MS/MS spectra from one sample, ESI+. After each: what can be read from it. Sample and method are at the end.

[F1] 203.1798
    203.1800:100 <precursor>
    147.1166:35 <C11H15+ loss of C4H8>
    109.1014:19 <C8H13+ loss of C7H10>
    121.1003:18 <C9H13+ loss of C6H10>
    119.0854:15 <C9H11+ loss of C6H12>
    133.1007:14 <C10H13+ loss of C5H10>
    149.1311:12
    95.0862:11 <C7H11+>
    161.1330:7 <C12H17+ loss of C3H6>
    107.0856:6 <C8H11+ loss of C7H12>
Result: Composition C15H23+; not identified further. Confidence 1.00. Retention 7.7 min.

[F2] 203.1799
    203.1803:100 <precursor>
    147.1174:42 <C11H15+ loss of C4H8>
    121.1009:35 <C9H13+ loss of C6H10>
    95.0845:18
    109.1013:16 <C8H13+ loss of C7H10>
    107.0854:14 <C8H11+ loss of C7H12>
    161.1316:13 <C12H17+ loss of C3H6>
    149.1294:11
    135.1171:10 <C10H15+ loss of C5H8>
    123.1173:10 <C9H15+ loss of C6H8>
Result: Composition C15H23+; not identified further. Confidence 1.00. Retention 7.7 min.

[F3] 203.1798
    203.1800:100 <precursor>
    149.1331:61 <C11H17+ loss of C4H6>
    121.1018:57 <C9H13+ loss of C6H10>
    147.1154:32
    95.0846:27 <C7H11+>
    161.1340:25
    107.0854:21 <C8H11+ loss of C7H12>
    133.1010:16 <C10H13+ loss of C5H10>
    135.1168:16 <C10H15+ loss of C5H8>
    119.0869:15
Result: Composition C15H23+; not identified further. Confidence 1.00. Retention 7.7 min.

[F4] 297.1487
    241.0862:100 <C15H13O3+ loss of C4H8>
    297.1489:93 <precursor>
    223.0757:20 <C15H11O2+ loss of C4H10O>
    242.0894:13
    199.0752:9 <C13H11O2+ loss of C6H10O>
    195.0802:9 <C14H11O+>
    185.0946:4
    226.0621:4
    213.0923:4
    187.0753:3
Result: Composition C19H21O3+; not identified further. Confidence 1.00. Retention 7.8 min.
Ranked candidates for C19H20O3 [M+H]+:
- CC(C)=CCc1c2c(cc3ccc(=O)oc13)C=CC(C)(C)O2: 0.34
- CC(C)=CCc1cc2cc3c(cc2oc1=O)OC(C)(C)C=C3: 0.10
- none of these: 0.56

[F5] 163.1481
    163.1484:100 <precursor>
    107.0853:59 <C8H11+ loss of C4H8>
    81.0695:28 <C6H9+ loss of C6H10>
    79.0532:5
    121.1016:5 <C9H13+ loss of C3H6>
    93.0691:5 <C7H9+ loss of C5H10>
    95.0857:4 <C7H11+ loss of C5H8>
    135.1158:3
    107.0617:1
    105.0708:1
Result: Composition C12H19+; not identified further. Confidence 1.00. Retention 7.8 min.

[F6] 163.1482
    163.1484:100 <precursor>
    107.0854:63 <C8H11+ loss of C4H8>
    81.0698:29 <C6H9+ loss of C6H10>
    121.1014:5 <C9H13+ loss of C3H6>
    79.0541:5 <C6H7+ loss of C6H12>
    95.0851:4 <C7H11+ loss of C5H8>
    93.0694:4 <C7H9+ loss of C5H10>
    135.1175:3 <C10H15+ loss of C2H4>
    108.0889:3
    83.0860:1
Result: Composition C12H19+; not identified further. Confidence 1.00. Retention 7.9 min.

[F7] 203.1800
    203.1800:100 <precursor>
    147.1172:20 <C11H15+ loss of C4H8>
    119.0852:15 <C9H11+ loss of C6H12>
    133.1015:14 <C10H13+ loss of C5H10>
    161.1329:12 <C12H17+ loss of C3H6>
    95.0859:11 <C7H11+>
    109.1013:9 <C8H13+ loss of C7H10>
    81.0696:8 <C6H9+>
    121.1023:6
    107.0858:5 <C8H11+ loss of C7H12>
Result: Composition C15H23+; not identified further. Confidence 1.00. Retention 8.0 min.

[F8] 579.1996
    579.1998:100 <precursor>
    335.1259:53 <C19H20NaO4+>
    336.1280:12
    267.0647:11 <C16H11O4+>
    268.0706:11 <C14H13NaO4+•>
    334.1180:10 <C19H19NaO4+•>
    510.1268:10
    251.0683:9 <C14H12NaO3+>
    353.1379:9 <C21H21O5+>
    349.1424:8 <C20H22NaO4+>
Result: Ion C33H32NaO8+, likely [M+Na]+ of C33H32O8; structure open. Confidence 0.96. Retention 8.0 min.
Ranked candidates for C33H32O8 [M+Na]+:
- C=CC(C)(C)c1c2c(c(OC3c4c(ccc5ccc(=O)oc45)OC(C)(C)C3O)c3ccc(=O)oc13)C=CC(C)(C)O2: 0.09
- C=CC(C)(C)c1c2c(cc3ccc(=O)oc13)C(OC1c3c(ccc4ccc(=O)oc34)OC(C)(C)C1O)=CC(C)(C)O2: 0.03
- none of these: 0.88

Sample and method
Organism: Citrus sinensis
Acquired on: maXis 4G
Preparation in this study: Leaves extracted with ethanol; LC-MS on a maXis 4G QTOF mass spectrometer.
Method: maXis 4G LC-MS
Material: leaf
Extract: ethanol
Project: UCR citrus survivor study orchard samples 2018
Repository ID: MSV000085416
